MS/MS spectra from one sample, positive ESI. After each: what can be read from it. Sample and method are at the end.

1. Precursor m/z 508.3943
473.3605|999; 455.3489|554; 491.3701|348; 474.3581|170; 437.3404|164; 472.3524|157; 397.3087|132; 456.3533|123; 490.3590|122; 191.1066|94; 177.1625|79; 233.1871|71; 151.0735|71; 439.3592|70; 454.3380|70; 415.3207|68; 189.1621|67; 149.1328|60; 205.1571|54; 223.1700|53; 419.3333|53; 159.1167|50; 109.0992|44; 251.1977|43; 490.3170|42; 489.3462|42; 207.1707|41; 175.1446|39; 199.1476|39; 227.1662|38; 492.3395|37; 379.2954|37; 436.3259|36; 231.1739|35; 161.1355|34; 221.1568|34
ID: Ion C30H54NO5+, likely [M+NH4]+ of C30H50O5; structure open. (p = 0.94). Retention time: 258 s.
Annotated peaks: 109.0992: C8H13+ | 151.0735: C9H11O2+ | 159.1167: C12H15+ | 191.1066: C12H15O2+ | 205.1571: C14H21O+ | 223.1700: C14H23O2+ | 233.1871: C16H25O+ | 251.1977: C16H27O2+ | 397.3087: C27H41O2+ | 415.3207: C27H43O3+ loss of C3H11NO2 | 419.3333: C30H43O+ loss of H11NO4 | 437.3404: C30H45O2+ loss of H9NO3 | 455.3489: C30H47O3+ loss of 2 H2O + NH3 | 473.3605: C30H49O4+ loss of H2O + NH3 | 474.3581: C29H48NO4+ loss of CH6O | 491.3701: C30H51O5+ loss of NH3

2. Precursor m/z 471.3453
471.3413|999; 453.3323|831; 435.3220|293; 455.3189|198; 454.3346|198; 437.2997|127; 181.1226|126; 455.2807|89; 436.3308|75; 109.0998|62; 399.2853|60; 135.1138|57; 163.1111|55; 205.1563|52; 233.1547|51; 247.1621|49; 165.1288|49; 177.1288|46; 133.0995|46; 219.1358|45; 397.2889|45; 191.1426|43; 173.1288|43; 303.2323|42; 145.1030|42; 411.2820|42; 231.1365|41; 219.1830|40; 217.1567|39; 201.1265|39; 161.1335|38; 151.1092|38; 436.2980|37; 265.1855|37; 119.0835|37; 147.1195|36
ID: The ion is C30H47O4+. (p = 1.00). Retention time: 272 s.
Annotated peaks: 109.0998: C8H13+ | 119.0835: C9H11+ | 163.1111: C11H15O+ | 165.1288: C11H17O+ | 177.1288: C12H17O+ | 181.1226: C11H17O2+ | 191.1426: C13H19O+ | 201.1265: C14H17O+ | 205.1563: C14H21O+ | 217.1567: C15H21O+ | 219.1358: C14H19O2+ | 231.1365: C15H19O2+ | 233.1547: C15H21O2+ | 303.2323: C20H31O2+ | 399.2853: C26H39O3+ loss of C4H8O | 435.3220: C30H43O2+ loss of 2 H2O | 437.2997: C29H41O3+ loss of CH6O | 453.3323: C30H45O3+ loss of H2O | 455.3189: C29H43O4+ loss of CH4 | 471.3413: precursor

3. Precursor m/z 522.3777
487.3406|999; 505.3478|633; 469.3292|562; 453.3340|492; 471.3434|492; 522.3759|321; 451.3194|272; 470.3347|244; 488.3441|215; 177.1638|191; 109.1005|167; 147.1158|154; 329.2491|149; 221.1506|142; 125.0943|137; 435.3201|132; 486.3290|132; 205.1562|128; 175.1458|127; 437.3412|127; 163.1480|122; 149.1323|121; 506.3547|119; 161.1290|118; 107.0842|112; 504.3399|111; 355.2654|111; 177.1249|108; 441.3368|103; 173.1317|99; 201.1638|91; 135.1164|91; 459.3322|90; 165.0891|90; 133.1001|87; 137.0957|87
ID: Ion C30H52NO6+, likely [M+NH4]+ of C30H48O6; structure open. (p = 0.91). Retention time: 316 s.
Annotated peaks: 107.0842: C8H11+ | 109.1005: C8H13+ | 125.0943: C8H13O+ | 135.1164: C10H15+ | 137.0957: C9H13O+ | 147.1158: C11H15+ | 163.1480: C12H19+ | 165.0891: C10H13O2+ | 173.1317: C13H17+ | 175.1458: C13H19+ | 201.1638: C15H21+ | 205.1562: C14H21O+ | 221.1506: C14H21O2+ | 329.2491: C22H33O2+ | 441.3368: C29H45O3+ loss of CH7NO3 | 451.3194: C30H43O3+ loss of H9NO3 | 469.3292: C30H45O4+ loss of 2 H2O + NH3 | 487.3406: C30H47O5+ loss of H2O + NH3 | 505.3478: C30H49O6+ loss of NH3 | 522.3759: precursor

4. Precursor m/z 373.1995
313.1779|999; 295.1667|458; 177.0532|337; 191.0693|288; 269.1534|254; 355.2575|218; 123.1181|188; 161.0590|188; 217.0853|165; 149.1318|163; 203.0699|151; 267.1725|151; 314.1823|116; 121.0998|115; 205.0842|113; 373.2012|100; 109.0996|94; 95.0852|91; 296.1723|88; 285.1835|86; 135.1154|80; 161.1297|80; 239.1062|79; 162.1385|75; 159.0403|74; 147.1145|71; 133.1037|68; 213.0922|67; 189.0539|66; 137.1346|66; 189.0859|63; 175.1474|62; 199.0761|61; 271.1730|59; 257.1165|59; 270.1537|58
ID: The ion is C22H29O5+. (p = 0.92). Retention time: 321 s.
Annotated peaks: 95.0852: C7H11+ | 109.0996: C8H13+ | 123.1181: C9H15+ | 135.1154: C10H15+ | 161.0590: C10H9O2+ | 175.1474: C13H19+ | 177.0532: C10H9O3+ | 189.0539: C11H9O3+ | 191.0693: C11H11O3+ | 199.0761: C13H11O2+ | 203.0699: C12H11O3+ | 205.0842: C12H13O3+ | 213.0922: C14H13O2+ | 217.0853: C13H13O3+ | 239.1062: C16H15O2+ | 257.1165: C16H17O3+ | 267.1725: C19H23O+ | 269.1534: C18H21O2+ | 285.1835: C19H25O2+ loss of C3H4O3 | 295.1667: C20H23O2+ loss of C2H6O3 | 313.1779: C20H25O3+ loss of C2H4O2 | 373.2012: precursor

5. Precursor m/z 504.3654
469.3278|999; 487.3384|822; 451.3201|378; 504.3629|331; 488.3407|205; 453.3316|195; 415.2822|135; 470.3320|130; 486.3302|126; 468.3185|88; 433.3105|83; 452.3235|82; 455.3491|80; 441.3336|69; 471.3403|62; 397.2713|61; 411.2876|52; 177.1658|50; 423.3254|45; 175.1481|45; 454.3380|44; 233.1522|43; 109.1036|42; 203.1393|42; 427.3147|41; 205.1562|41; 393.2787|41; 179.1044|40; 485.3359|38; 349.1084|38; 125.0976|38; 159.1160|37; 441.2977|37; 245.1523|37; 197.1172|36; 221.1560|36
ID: Ion C30H50NO5+, likely [M+NH4]+ of C30H46O5; structure open. (p = 0.95). Retention time: 333 s.
Annotated peaks: 175.1481: C13H19+ | 205.1562: C14H21O+ | 233.1522: C15H21O2+ | 393.2787: C27H37O2+ | 411.2876: C27H39O3+ loss of C3H11NO2 | 415.2822: C26H39O4+ loss of C4H11NO | 423.3254: C29H43O2+ loss of CH7NO3 | 427.3147: C28H43O3+ loss of C2H7NO2 | 433.3105: C30H41O2+ loss of H9NO3 | 441.3336: C29H45O3+ loss of CH5NO2 | 451.3201: C30H43O3+ loss of 2 H2O + NH3 | 469.3278: C30H45O4+ loss of H2O + NH3 | 487.3384: C30H47O5+ loss of NH3 | 504.3629: precursor

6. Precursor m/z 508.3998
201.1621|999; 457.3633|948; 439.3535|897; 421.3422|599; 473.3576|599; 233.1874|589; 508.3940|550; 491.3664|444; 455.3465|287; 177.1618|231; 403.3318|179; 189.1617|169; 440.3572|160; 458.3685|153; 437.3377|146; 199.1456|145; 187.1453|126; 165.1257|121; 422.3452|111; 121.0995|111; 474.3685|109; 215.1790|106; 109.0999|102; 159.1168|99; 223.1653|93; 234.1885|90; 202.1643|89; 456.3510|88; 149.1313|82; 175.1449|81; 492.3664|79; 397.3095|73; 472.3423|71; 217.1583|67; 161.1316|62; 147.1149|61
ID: Ion C30H54NO5+, likely [M+NH4]+ of C30H50O5; structure open. (p = 0.93). Retention time: 357 s.
Annotated peaks: 109.0999: C8H13+ | 147.1149: C11H15+ | 159.1168: C12H15+ | 165.1257: C11H17O+ | 199.1456: C15H19+ | 201.1621: C15H21+ | 215.1790: C16H23+ | 217.1583: C15H21O+ | 233.1874: C16H25O+ | 397.3095: C27H41O2+ | 437.3377: C30H45O2+ loss of H9NO3 | 455.3465: C30H47O3+ loss of 2 H2O + NH3 | 473.3576: C30H49O4+ loss of H2O + NH3 | 491.3664: C30H51O5+ loss of NH3 | 492.3664: C29H50NO5+ loss of CH4 | 508.3940: precursor

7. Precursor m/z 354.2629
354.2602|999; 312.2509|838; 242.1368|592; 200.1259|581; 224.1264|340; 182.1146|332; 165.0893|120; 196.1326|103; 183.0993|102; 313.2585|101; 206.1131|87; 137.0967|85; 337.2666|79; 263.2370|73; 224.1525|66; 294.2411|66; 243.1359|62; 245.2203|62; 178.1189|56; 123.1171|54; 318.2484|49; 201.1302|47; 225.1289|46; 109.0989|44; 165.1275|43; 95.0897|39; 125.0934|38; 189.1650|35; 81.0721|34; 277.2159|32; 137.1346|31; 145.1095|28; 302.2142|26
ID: The ion is C20H36NO4+. (p = 1.00). Retention time: 369 s.
Annotated peaks: 123.1171: C9H15+ | 137.0967: C9H13O+ | 165.0893: C10H13O2+ | 165.1275: C11H17O+ | 183.0993: C10H15O3+ | 196.1326: C11H18NO2+ | 200.1259: C10H18NO3+ | 224.1264: C12H18NO3+ | 242.1368: C12H20NO4+ | 263.2370: C18H31O+ loss of C2H5NO3 | 294.2411: C18H32NO2+ loss of C2H4O2 | 312.2509: C18H34NO3+ loss of C2H2O | 354.2602: precursor

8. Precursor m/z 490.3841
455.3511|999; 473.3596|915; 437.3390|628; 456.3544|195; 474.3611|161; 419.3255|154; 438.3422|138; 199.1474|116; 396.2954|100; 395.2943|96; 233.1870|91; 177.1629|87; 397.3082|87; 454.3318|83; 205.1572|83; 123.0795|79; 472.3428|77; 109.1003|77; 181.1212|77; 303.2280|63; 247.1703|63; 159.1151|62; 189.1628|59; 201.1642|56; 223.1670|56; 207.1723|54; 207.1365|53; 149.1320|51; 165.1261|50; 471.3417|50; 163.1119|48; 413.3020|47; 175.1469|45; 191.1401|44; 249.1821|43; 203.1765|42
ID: Ion C30H52NO4+, likely [M+NH4]+ of C30H48O4; structure open. (p = 0.95). Retention time: 396 s.
Annotated peaks: 109.1003: C8H13+ | 123.0795: C8H11O+ | 159.1151: C12H15+ | 163.1119: C11H15O+ | 165.1261: C11H17O+ | 175.1469: C13H19+ | 181.1212: C11H17O2+ | 199.1474: C15H19+ | 201.1642: C15H21+ | 205.1572: C14H21O+ | 207.1365: C13H19O2+ | 207.1723: C14H23O+ | 223.1670: C14H23O2+ | 233.1870: C16H25O+ | 247.1703: C16H23O2+ | 249.1821: C16H25O2+ | 303.2280: C20H31O2+ | 395.2943: C27H39O2+ loss of C3H13NO2 | 397.3082: C27H41O2+ loss of C3H11NO2 | 413.3020: C27H41O3+ loss of C3H11NO | 419.3255: C30H43O+ loss of H9NO3 | 437.3390: C30H45O2+ loss of 2 H2O + NH3 | 455.3511: C30H47O3+ loss of H2O + NH3 | 473.3596: C30H49O4+ loss of NH3

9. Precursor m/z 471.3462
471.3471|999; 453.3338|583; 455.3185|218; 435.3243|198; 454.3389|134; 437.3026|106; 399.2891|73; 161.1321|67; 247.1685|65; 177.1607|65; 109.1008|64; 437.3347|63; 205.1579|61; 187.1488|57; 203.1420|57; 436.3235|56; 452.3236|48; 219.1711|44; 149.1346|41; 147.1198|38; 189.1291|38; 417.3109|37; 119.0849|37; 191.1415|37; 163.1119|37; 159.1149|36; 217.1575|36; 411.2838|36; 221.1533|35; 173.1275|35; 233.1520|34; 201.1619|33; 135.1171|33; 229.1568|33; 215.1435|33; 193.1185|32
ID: The ion is C30H47O4+. (p = 1.00). Retention time: 408 s.
Annotated peaks: 109.1008: C8H13+ | 119.0849: C9H11+ | 135.1171: C10H15+ | 159.1149: C12H15+ | 163.1119: C11H15O+ | 187.1488: C14H19+ | 189.1291: C13H17O+ | 191.1415: C13H19O+ | 201.1619: C15H21+ | 203.1420: C14H19O+ | 205.1579: C14H21O+ | 215.1435: C15H19O+ | 217.1575: C15H21O+ | 221.1533: C14H21O2+ | 229.1568: C16H21O+ | 233.1520: C15H21O2+ | 247.1685: C16H23O2+ | 399.2891: C26H39O3+ loss of C4H8O | 411.2838: C27H39O3+ loss of C3H8O | 417.3109: C30H41O+ loss of 3 H2O | 435.3243: C30H43O2+ loss of 2 H2O | 437.3026: C29H41O3+ loss of CH6O | 453.3338: C30H45O3+ loss of H2O | 455.3185: C29H43O4+ loss of CH4 | 471.3471: precursor

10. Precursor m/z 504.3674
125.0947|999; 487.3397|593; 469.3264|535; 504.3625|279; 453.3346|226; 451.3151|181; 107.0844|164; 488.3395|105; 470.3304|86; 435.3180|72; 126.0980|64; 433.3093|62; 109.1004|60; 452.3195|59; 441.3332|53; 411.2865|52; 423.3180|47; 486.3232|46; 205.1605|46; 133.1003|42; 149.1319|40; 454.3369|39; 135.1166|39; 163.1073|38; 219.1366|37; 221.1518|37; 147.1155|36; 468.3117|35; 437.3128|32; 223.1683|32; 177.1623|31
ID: Ion C30H50NO5+, likely [M+NH4]+ of C30H46O5; structure open. (p = 0.91). Retention time: 413 s.
Annotated peaks: 107.0844: C8H11+ | 109.1004: C8H13+ | 125.0947: C8H13O+ | 205.1605: C14H21O+ | 411.2865: C27H39O3+ loss of C3H11NO2 | 433.3093: C30H41O2+ loss of H9NO3 | 441.3332: C29H45O3+ loss of CH5NO2 | 451.3151: C30H43O3+ loss of 2 H2O + NH3 | 469.3264: C30H45O4+ loss of H2O + NH3 | 487.3397: C30H47O5+ loss of NH3 | 488.3395: C29H46NO5+ loss of CH4 | 504.3625: precursor

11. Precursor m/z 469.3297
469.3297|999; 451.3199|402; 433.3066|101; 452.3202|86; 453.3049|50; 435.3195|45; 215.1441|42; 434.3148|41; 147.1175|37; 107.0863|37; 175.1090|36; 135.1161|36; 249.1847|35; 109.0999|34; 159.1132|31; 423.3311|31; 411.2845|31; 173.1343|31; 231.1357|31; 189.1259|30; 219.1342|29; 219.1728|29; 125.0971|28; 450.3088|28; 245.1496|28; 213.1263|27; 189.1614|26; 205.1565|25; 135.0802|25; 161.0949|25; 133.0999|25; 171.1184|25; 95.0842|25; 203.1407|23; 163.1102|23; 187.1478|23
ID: The ion is C30H45O4+. (p = 0.95). Retention time: 426 s.
Annotated peaks: 95.0842: C7H11+ | 107.0863: C8H11+ | 109.0999: C8H13+ | 125.0971: C8H13O+ | 135.0802: C9H11O+ | 135.1161: C10H15+ | 147.1175: C11H15+ | 161.0949: C11H13O+ | 163.1102: C11H15O+ | 171.1184: C13H15+ | 187.1478: C14H19+ | 189.1259: C13H17O+ | 203.1407: C14H19O+ | 205.1565: C14H21O+ | 213.1263: C15H17O+ | 215.1441: C15H19O+ | 219.1728: C15H23O+ | 231.1357: C15H19O2+ | 249.1847: C16H25O2+ | 411.2845: C27H39O3+ loss of C3H6O | 433.3066: C30H41O2+ loss of 2 H2O | 451.3199: C30H43O3+ loss of H2O | 469.3297: precursor
Possible structures for C30H46O5 [M+H-H2O]+ (probability): 11-Anhydro-16-oxoalisol A, CC(CC(O)C(O)C(C)(C)O)C1=C2C=CC3C4(C)CCC(=O)C(C)(C)C4CCC3(C)C2(C)CC1=O (0.21) | other (0.79)

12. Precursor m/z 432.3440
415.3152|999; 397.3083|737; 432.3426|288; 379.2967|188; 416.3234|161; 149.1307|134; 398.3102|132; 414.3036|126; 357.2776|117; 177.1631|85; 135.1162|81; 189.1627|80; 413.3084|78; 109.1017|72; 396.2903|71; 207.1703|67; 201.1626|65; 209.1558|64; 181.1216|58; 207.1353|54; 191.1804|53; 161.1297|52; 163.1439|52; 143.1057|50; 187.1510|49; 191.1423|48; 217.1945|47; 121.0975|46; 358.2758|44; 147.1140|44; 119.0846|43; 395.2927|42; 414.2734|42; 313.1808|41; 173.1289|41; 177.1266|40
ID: The ion is C27H46NO3+. (p = 1.00). Retention time: 429 s.
Annotated peaks: 109.1017: C8H13+ | 119.0846: C9H11+ | 135.1162: C10H15+ | 143.1057: C8H15O2+ | 177.1266: C12H17O+ | 181.1216: C11H17O2+ | 191.1423: C13H19O+ | 201.1626: C15H21+ | 207.1353: C13H19O2+ | 357.2776: C24H37O2+ loss of C3H9NO | 358.2758: C23H36NO2+ loss of C4H10O | 379.2967: C27H39O+ loss of 2 H2O + NH3 | 397.3083: C27H41O2+ loss of H2O + NH3 | 415.3152: C27H43O3+ loss of NH3 | 432.3426: precursor

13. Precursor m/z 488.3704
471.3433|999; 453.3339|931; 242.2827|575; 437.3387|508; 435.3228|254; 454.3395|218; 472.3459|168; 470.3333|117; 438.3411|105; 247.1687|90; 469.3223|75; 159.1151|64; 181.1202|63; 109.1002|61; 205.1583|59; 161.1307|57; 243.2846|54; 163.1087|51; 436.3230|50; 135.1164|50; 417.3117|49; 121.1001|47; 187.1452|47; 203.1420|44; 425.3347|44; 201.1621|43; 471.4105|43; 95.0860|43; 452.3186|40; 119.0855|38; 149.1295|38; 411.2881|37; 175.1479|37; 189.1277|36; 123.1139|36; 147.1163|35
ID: The ion is C30H50NO4+. (p = 1.00). Retention time: 432 s.
Annotated peaks: 95.0860: C7H11+ | 109.1002: C8H13+ | 135.1164: C10H15+ | 159.1151: C12H15+ | 181.1202: C11H17O2+ | 201.1621: C15H21+ | 203.1420: C14H19O+ | 205.1583: C14H21O+ | 242.2827: C16H36N+ | 247.1687: C16H23O2+ | 417.3117: C30H41O+ loss of H9NO3 | 435.3228: C30H43O2+ loss of 2 H2O + NH3 | 436.3230: C29H42NO2+ loss of CH8O2 | 453.3339: C30H45O3+ loss of H2O + NH3 | 471.3433: C30H47O4+ loss of NH3

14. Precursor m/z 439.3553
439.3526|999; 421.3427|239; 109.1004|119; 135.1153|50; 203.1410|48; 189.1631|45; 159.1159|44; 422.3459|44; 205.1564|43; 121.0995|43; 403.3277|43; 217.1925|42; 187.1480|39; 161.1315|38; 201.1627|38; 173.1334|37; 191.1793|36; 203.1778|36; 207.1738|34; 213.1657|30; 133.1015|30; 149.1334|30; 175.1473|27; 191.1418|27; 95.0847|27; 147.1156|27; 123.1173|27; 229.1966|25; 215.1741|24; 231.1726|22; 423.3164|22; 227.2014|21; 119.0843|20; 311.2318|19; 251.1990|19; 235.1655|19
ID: The ion is C30H47O2+. (p = 0.98). Retention time: 451 s.
Annotated peaks: 95.0847: C7H11+ | 109.1004: C8H13+ | 119.0843: C9H11+ | 123.1173: C9H15+ | 135.1153: C10H15+ | 147.1156: C11H15+ | 159.1159: C12H15+ | 173.1334: C13H17+ | 175.1473: C13H19+ | 187.1480: C14H19+ | 191.1418: C13H19O+ | 201.1627: C15H21+ | 203.1410: C14H19O+ | 205.1564: C14H21O+ | 207.1738: C14H23O+ | 213.1657: C16H21+ | 227.2014: C14H27O2+ | 229.1966: C17H25+ | 231.1726: C16H23O+ | 251.1990: C16H27O2+ | 421.3427: C30H45O+ loss of H2O | 439.3526: precursor

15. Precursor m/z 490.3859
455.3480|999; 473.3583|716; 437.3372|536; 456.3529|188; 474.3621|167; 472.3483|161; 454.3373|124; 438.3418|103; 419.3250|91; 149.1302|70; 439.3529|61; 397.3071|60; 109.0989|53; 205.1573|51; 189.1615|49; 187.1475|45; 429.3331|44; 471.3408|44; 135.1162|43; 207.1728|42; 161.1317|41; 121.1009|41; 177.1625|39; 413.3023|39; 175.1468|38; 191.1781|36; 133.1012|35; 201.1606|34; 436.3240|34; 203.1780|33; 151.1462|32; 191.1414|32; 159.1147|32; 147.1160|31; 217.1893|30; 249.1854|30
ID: Ion C30H52NO4+, likely [M+NH4]+ of C30H48O4; structure open. (p = 0.98). Retention time: 452 s.
Annotated peaks: 135.1162: C10H15+ | 187.1475: C14H19+ | 205.1573: C14H21O+ | 207.1728: C14H23O+ | 397.3071: C27H41O2+ loss of C3H11NO2 | 419.3250: C30H43O+ loss of H9NO3 | 429.3331: C28H45O3+ loss of C2H7NO | 437.3372: C30H45O2+ loss of 2 H2O + NH3 | 455.3480: C30H47O3+ loss of H2O + NH3 | 473.3583: C30H49O4+ loss of NH3

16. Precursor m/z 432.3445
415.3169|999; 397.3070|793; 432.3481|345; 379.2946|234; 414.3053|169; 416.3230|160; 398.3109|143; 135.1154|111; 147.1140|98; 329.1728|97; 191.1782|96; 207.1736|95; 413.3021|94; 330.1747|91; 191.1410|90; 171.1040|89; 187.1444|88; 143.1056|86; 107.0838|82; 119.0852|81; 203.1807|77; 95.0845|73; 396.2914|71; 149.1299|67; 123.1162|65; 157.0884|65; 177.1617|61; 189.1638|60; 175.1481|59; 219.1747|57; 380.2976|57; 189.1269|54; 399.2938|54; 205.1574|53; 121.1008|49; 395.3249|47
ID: Ion C27H46NO3+, likely [M+NH4]+ of C27H42O3; structure open. (p = 0.96). Retention time: 460 s.
Annotated peaks: 95.0845: C7H11+ | 107.0838: C8H11+ | 119.0852: C9H11+ | 123.1162: C9H15+ | 135.1154: C10H15+ | 143.1056: C8H15O2+ | 175.1481: C13H19+ | 189.1269: C13H17O+ | 191.1410: C13H19O+ | 205.1574: C14H21O+ | 207.1736: C14H23O+ | 219.1747: C15H23O+ | 379.2946: C27H39O+ loss of 2 H2O + NH3 | 397.3070: C27H41O2+ loss of H2O + NH3 | 415.3169: C27H43O3+ loss of NH3 | 432.3481: precursor

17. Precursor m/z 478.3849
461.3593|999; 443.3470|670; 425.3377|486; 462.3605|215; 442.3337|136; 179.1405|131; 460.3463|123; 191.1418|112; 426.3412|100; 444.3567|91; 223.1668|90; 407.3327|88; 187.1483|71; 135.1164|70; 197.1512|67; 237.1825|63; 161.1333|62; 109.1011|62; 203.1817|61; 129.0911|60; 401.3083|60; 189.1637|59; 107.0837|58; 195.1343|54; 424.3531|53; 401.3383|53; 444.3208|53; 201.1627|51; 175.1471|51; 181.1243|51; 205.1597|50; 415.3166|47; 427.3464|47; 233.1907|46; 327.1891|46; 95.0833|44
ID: Ion C29H52NO4+, likely [M+NH4]+ of C29H48O4; structure open. (p = 0.93). Retention time: 463 s.
Annotated peaks: 107.0837: C8H11+ | 109.1011: C8H13+ | 129.0911: C7H13O2+ | 135.1164: C10H15+ | 175.1471: C13H19+ | 187.1483: C14H19+ | 191.1418: C13H19O+ | 197.1512: C12H21O2+ | 201.1627: C15H21+ | 205.1597: C14H21O+ | 223.1668: C14H23O2+ | 233.1907: C16H25O+ | 237.1825: C15H25O2+ | 401.3083: C26H41O3+ loss of C3H11NO | 401.3383: C27H45O2+ loss of C2H7NO2 | 407.3327: C29H43O+ loss of H9NO3 | 415.3166: C27H43O3+ loss of C2H9NO | 425.3377: C29H45O2+ loss of 2 H2O + NH3 | 443.3470: C29H47O3+ loss of H2O + NH3 | 461.3593: C29H49O4+ loss of NH3

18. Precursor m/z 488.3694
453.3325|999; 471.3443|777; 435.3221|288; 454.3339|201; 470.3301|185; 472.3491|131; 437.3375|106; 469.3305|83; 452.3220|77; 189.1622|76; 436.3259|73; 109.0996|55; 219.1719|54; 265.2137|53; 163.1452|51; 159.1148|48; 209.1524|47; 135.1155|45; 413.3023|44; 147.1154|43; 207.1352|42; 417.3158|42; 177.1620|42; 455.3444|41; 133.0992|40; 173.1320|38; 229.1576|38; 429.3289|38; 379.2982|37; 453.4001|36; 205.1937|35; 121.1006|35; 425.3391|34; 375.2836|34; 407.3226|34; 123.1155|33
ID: Ion C30H50NO4+, likely [M+NH4]+ of C30H46O4; structure open. (p = 0.96). Retention time: 472 s.
Annotated peaks: 109.0996: C8H13+ | 135.1155: C10H15+ | 147.1154: C11H15+ | 159.1148: C12H15+ | 207.1352: C13H19O2+ | 209.1524: C13H21O2+ | 219.1719: C15H23O+ | 265.2137: C17H29O2+ | 413.3023: C27H41O3+ loss of C3H9NO | 417.3158: C30H41O+ loss of H9NO3 | 435.3221: C30H43O2+ loss of 2 H2O + NH3 | 453.3325: C30H45O3+ loss of H2O + NH3 | 471.3443: C30H47O4+ loss of NH3

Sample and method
Organism or sample type: Euphorbia platyclada
Instrument: Maxis II q-TOF
Preparation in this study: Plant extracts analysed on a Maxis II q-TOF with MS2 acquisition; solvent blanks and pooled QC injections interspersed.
Study design: Untargeted LC-MS/MS profiling of various Euphorbia species and plant parts (stems, trunks, pools) with QC and solvent blank runs. The design compares species, with no intervention.
Study: Various plant parts
Tags: Euphorbia, LC-MS
